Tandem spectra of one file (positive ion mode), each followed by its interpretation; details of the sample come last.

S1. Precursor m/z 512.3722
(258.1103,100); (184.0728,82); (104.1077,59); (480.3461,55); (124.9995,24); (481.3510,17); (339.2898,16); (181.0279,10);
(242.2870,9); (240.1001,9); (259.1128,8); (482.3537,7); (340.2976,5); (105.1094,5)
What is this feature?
Likely formula C25H54NO7P ([M+H]+, ion C25H55NO7P+). (p = 0.98). Retention time: 7.2 min.
Structure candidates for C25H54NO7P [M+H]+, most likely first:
1-O-(2-methoxyhexadecyl)-glycerol-3-phosphocholine, CCCCCCCCCCCCCCC(COCC(O)COP(=O)([O-])OCC[N+](C)(C)C)OC 0.23
CCCCCCCCCCCCCCCC(OC)OCC(O)COP(=O)([O-])OCC[N+](C)(C)C (in silico) 0.13
not listed 0.64
Annotated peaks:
480.3461 = C24H51NO6P+ loss of CH4O
258.1103 = C8H21NO6P+
240.1001 = C8H19NO5P+
124.9995 = C2H6O4P+
104.1077 = C5H14NO+

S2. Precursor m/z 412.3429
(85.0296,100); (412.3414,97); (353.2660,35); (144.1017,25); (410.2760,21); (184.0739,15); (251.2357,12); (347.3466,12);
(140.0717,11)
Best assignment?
CAR 17:1, C24H45NO4, [M+H]+; acylcarnitine by its class-specific fragments. Retention time: 7.2 min.
Annotated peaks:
412.3414 = C24H46NO4+ (precursor)
144.1017 = C7H14NO2+

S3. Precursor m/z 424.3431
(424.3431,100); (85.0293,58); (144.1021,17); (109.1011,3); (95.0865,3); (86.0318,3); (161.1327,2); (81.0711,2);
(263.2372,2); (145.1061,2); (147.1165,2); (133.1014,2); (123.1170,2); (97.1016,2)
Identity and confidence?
Level 3: CAR 18:2 | C25H45NO4 | [M+H]+. Retention time: 7.2 min.
Annotated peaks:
424.3431 = C25H46NO4+ (precursor)
263.2372 = C18H31O+
161.1327 = C12H17+
144.1021 = C7H14NO2+
109.1011 = C8H13+
95.0865 = C7H11+
85.0293 = C4H5O2+

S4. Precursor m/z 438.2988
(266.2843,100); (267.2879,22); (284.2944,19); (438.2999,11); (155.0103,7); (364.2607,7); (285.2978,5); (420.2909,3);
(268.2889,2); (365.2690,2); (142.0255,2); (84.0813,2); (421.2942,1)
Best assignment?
[M+H]+ of C21H44NO6P. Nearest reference: LPE O-16:1; the fit is partial. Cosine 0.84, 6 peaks. Retention time: 7.2 min.
Annotated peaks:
438.2999 = C21H45NO6P+ (precursor)
364.2607 = C18H39NO4P+ loss of C3H6O2
284.2944 = C18H38NO+
266.2843 = C18H36N+
155.0103 = C3H8O5P+
142.0255 = C2H9NO4P+
84.0813 = C5H10N+

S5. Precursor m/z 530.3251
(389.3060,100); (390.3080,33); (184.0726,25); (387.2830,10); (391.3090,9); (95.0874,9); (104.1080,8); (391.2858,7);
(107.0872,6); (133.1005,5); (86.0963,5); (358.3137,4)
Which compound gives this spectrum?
The ion is C27H49NO7P+. (p = 1.00). Retention time: 7.2 min.
Annotated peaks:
391.2858 = C24H39O4+
389.3060 = C25H41O3+
133.1005 = C10H13+
104.1080 = C5H14NO+
86.0963 = C5H12N+

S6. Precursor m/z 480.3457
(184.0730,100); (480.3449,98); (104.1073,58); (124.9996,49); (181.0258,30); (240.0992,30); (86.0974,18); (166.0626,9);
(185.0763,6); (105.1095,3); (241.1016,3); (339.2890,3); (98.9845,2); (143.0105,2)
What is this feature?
The ion is C24H51NO6P+. (p = 1.00). Retention time: 7.2 min.
Annotated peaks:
480.3449 = C24H51NO6P+ (precursor)
240.0992 = C8H19NO5P+
181.0258 = C5H10O5P+
166.0626 = C5H13NO3P+
124.9996 = C2H6O4P+
104.1073 = C5H14NO+
86.0974 = C5H12N+

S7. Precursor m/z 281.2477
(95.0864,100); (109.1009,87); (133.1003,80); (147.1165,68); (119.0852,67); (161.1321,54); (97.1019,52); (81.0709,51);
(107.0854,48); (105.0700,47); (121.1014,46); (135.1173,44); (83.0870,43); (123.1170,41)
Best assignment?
The ion is C18H33O2+. (p = 1.00). Retention time: 7.3 min.
Annotated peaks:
147.1165 = C11H15+
135.1173 = C10H15+
133.1003 = C10H13+
123.1170 = C9H15+
121.1014 = C9H13+
119.0852 = C9H11+
109.1009 = C8H13+
107.0854 = C8H11+
105.0700 = C8H9+
97.1019 = C7H13+
95.0864 = C7H11+
81.0709 = C6H9+

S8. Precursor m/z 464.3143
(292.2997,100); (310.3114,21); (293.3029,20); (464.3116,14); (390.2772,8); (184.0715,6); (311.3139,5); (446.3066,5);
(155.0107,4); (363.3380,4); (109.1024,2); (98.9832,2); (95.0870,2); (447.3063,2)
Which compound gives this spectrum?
Likely formula C23H46NO6P ([M+H]+, ion C23H47NO6P+). (p = 0.99). Retention time: 7.3 min.
Structure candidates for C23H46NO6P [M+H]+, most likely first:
CCCCCC=CCC=CCCCCCCCCNCCOP(=O)(O)OCC(O)CO (in silico) 0.14
not listed 0.86
Annotated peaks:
464.3116 = C23H47NO6P+ (precursor)
390.2772 = C20H41NO4P+ loss of C3H6O2
310.3114 = C20H40NO+
292.2997 = C20H38N+
155.0107 = C3H8O5P+

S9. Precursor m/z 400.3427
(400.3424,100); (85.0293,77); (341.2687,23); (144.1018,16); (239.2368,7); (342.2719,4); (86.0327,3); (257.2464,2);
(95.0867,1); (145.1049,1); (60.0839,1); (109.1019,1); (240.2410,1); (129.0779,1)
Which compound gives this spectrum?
The ion is C23H46NO4+. (p = 1.00). Retention time: 7.4 min.
Annotated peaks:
400.3424 = C23H46NO4+ (precursor)
341.2687 = C20H37O4+ loss of C3H9N
239.2368 = C16H31O+
144.1018 = C7H14NO2+
85.0293 = C4H5O2+

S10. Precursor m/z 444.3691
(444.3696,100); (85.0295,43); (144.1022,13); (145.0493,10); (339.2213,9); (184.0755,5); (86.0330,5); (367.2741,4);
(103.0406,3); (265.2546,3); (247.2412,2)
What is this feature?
acylcarnitine; CAR 18:0;O; C25H49NO5; [M+H]+. Retention time: 7.4 min.
Annotated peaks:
444.3696 = C25H50NO5+ (precursor)
145.0493 = C6H9O4+
144.1022 = C7H14NO2+

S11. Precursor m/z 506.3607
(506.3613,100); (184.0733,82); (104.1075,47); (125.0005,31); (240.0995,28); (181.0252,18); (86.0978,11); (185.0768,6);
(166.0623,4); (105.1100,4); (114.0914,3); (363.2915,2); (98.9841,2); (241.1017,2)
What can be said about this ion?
C26H52NO6P, [M+H]+: LPC O-18:2 or an isomer (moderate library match). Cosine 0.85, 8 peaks. Retention time: 7.4 min.
Annotated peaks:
506.3613 = C26H53NO6P+ (precursor)
240.0995 = C8H19NO5P+
181.0252 = C5H10O5P+
166.0623 = C5H13NO3P+
125.0005 = C2H6O4P+
104.1075 = C5H14NO+
98.9841 = H4O4P+

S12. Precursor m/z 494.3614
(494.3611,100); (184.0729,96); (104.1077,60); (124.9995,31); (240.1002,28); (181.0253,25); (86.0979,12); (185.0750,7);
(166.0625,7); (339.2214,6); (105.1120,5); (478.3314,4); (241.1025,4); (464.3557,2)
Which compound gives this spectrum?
Likely formula C25H52NO6P ([M+H]+, ion C25H53NO6P+). (p = 0.99). Retention time: 7.4 min.
Annotated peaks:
494.3611 = C25H53NO6P+ (precursor)
478.3314 = C24H49NO6P+ loss of CH4
240.1002 = C8H19NO5P+
181.0253 = C5H10O5P+
166.0625 = C5H13NO3P+
124.9995 = C2H6O4P+
104.1077 = C5H14NO+

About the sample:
Source given for the study: food metagenome
Instrument: maXis
Run details: material: Veal_NS_raw
Study: Qemistree Food data set with inputs
Accession: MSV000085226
